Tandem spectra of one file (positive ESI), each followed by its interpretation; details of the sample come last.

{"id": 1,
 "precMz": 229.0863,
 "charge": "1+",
 "ions": [[229.0864, 10000, "C14H13O3+ (precursor)"], [175.0394, 1484, "C10H7O3+"], [187.0385, 729, "C11H7O3+"], [213.0549, 651, "C13H9O3+"], [214.0624, 594, "C13H10O3+•"], [159.0444, 327, "C10H7O2+"], [176.0425, 273], [131.0484, 263, "C9H7O+"], [147.0442, 225, "C9H7O2+"], [211.0755, 223, "C14H11O2+"], [201.0557, 205, "C12H9O3+"], [173.0598, 156, "C11H9O2+"], [186.0671, 136], [155.0858, 135, "C12H11+"], [158.0718, 132], [159.0799, 113, "C11H11O+"], [187.0740, 111], [169.0651, 110, "C12H9O+"], [199.0400, 109, "C12H7O3+"], [215.0670, 104], [201.0936, 103], [189.0532, 102], [160.0484, 102], [185.0603, 96, "C12H9O2+"], [129.0671, 93], [171.0440, 92, "C11H7O2+"], [227.0698, 91], [188.0441, 91]]}
Interpretation: C14H13O3+; most likely C14H12O3 as [M+H]+. No structure assigned. (p = 0.96). Observed at 153 s.
Chance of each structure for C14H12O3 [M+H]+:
- Seselin, CC1(C)C=Cc2c(ccc3ccc(=O)oc23)O1 0.19
- Xanthyletin, CC1(C)C=Cc2cc3ccc(=O)oc3cc2O1 0.11
- none of these 0.70

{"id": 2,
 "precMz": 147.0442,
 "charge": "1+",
 "ions": [[147.0441, 10000, "C9H7O2+ (precursor)"], [119.0488, 4070, "C8H7O+"], [124.0147, 1240], [105.0705, 818], [91.0547, 515, "C7H7+"], [133.0264, 456], [106.0027, 351]]}
Interpretation: Ion formula C9H7O2+; adduct and structure open. (p = 1.00). Observed at 173 s.

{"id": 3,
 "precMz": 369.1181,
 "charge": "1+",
 "ions": [[207.0658, 10000, "C11H11O4+"], [175.0400, 3059, "C10H7O3+"], [369.1172, 1711, "C17H21O9+ (precursor)"], [351.1034, 1578], [208.0687, 967], [147.0442, 749, "C9H7O2+"], [205.0846, 721], [367.1959, 450], [119.0472, 441], [120.0558, 413], [116.0710, 370], [127.0416, 351], [161.0992, 341], [245.1118, 337], [218.0750, 327], [367.1660, 318], [195.0623, 308], [367.2358, 308], [145.0297, 284], [123.0427, 270], [352.1118, 270], [176.0380, 256], [272.8009, 256], [351.1650, 256], [188.0846, 237], [231.0739, 237], [259.0948, 237], [351.2138, 237]]}
Interpretation: C17H21O9+; most likely C17H20O9 as [M+H]+. No structure assigned. (p = 0.98). Observed at 181 s.
Chance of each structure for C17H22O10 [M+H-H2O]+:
- Sinapoylhexoside, COc1cc(C=CC(=O)OC2OC(CO)C(O)C(O)C2O)cc(OC)c1O 0.14
- none of these 0.86

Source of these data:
Source: Citrus sinensis
MS platform: maXis 4G
Preparation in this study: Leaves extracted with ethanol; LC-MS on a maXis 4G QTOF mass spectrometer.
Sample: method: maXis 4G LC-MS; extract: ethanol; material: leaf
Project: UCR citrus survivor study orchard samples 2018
